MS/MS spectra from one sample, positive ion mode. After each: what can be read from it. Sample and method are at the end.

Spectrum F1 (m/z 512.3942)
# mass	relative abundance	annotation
512.3974	999	C29H54NO6+ precursor
495.3679	520	C29H51O6+
477.3547	368	C29H49O5+
467.3709	404	C28H51O5+
449.3599	330	C28H49O4+
431.3468	142
421.3661	732	C27H49O3+
417.3365	68	C27H45O3+
407.3544	173	C26H47O3+
389.3410	86	C26H45O2+
379.3575	402	C25H47O2+
363.3244	100	C24H43O2+
335.3275	68
333.3096	87
327.1932	142
323.3280	87
177.0907	265	C11H13O2+
155.0702	66	C8H11O3+
Result: Ion C29H54NO6+, likely [M+NH4]+ of C29H50O6; structure open. Estimated probability 0.87. RT 3.9 min.

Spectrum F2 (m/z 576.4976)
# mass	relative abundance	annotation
576.4967	863	C36H66NO4+ precursor
559.4712	999	C36H63O4+
541.4587	114	C36H61O3+
523.4529	67	C36H59O2+
479.0759	48
447.3439	51
375.3270	43	C25H43O2+
279.2320	711	C18H31O2+
Result: Ion C36H66NO4+, likely [M+NH4]+ of C36H62O4; structure open. Estimated probability 0.97. RT 4.0 min.

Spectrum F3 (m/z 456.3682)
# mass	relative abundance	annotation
456.3689	455	C26H50NO5+ precursor
439.3427	999	C26H47O5+
421.3292	80	C26H45O4+
395.3496	62
379.3205	102	C24H43O3+
361.3105	138	C24H41O2+
351.3258	522	C23H43O2+
335.3324	48	C23H43O+
333.3133	405	C23H41O+
317.3233	60
315.3051	169	C23H39+
127.0750	53	C7H11O2+
Result: Ion C26H50NO5+, likely [M+NH4]+ of C26H46O5; structure open. Class: Fatty Acyls. Estimated probability 0.99. RT 4.0 min.
Ranked candidates for C26H46O5 [M+NH4]+: CCCCCCCCCCCCCCCCCC=C1CC(CO)(COC(C)=O)OC1=O: 0.46 | something else: 0.54

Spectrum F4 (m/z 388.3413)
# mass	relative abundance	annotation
388.3461	123	C22H46NO4+ precursor
371.3157	999	C22H43O4+
259.1902	237	C14H27O4+
241.1799	193
147.0648	205	C6H11O4+
129.0546	639	C6H9O3+
111.0445	151	C6H7O2+
101.0601	118	C5H9O2+
Result: Ion formula C22H46NO4+; adduct and structure open. Estimated probability 1.00. RT 4.3 min.

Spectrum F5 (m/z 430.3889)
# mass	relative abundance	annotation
430.3892	999	C25H52NO4+ precursor
413.3646	6	C25H49O4+
412.3851	6
297.2787	141	C19H37O2+
174.1486	120	C9H20NO2+
156.1384	35	C9H18NO+
116.1090	7
98.0964	9	C6H12N+
Result: Ion formula C25H52NO4+; adduct and structure open. Estimated probability 1.00. RT 4.3 min.

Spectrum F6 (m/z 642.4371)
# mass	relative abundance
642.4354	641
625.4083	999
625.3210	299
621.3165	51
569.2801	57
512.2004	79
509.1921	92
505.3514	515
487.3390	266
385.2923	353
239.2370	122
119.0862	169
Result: No confident match or formula. RT 4.7 min.

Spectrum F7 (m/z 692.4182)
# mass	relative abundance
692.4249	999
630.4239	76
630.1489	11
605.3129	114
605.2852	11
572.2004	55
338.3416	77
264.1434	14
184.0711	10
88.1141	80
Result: Unknown. RT 4.7 min.

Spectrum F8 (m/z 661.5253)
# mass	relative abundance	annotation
661.5261	999	C36H74N2O6P+ precursor
184.0731	551	C5H15NO4P+
Result: Fragments are those of a sphingomyelin. Mass fits SM 31:1;O2, C36H73N2O6P, as [M+H]+. Sum composition; the individual chains are not resolved. RT 4.8 min.

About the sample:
Sample: method: reversed phase LC-QTOF; run type: pooled QC
Study: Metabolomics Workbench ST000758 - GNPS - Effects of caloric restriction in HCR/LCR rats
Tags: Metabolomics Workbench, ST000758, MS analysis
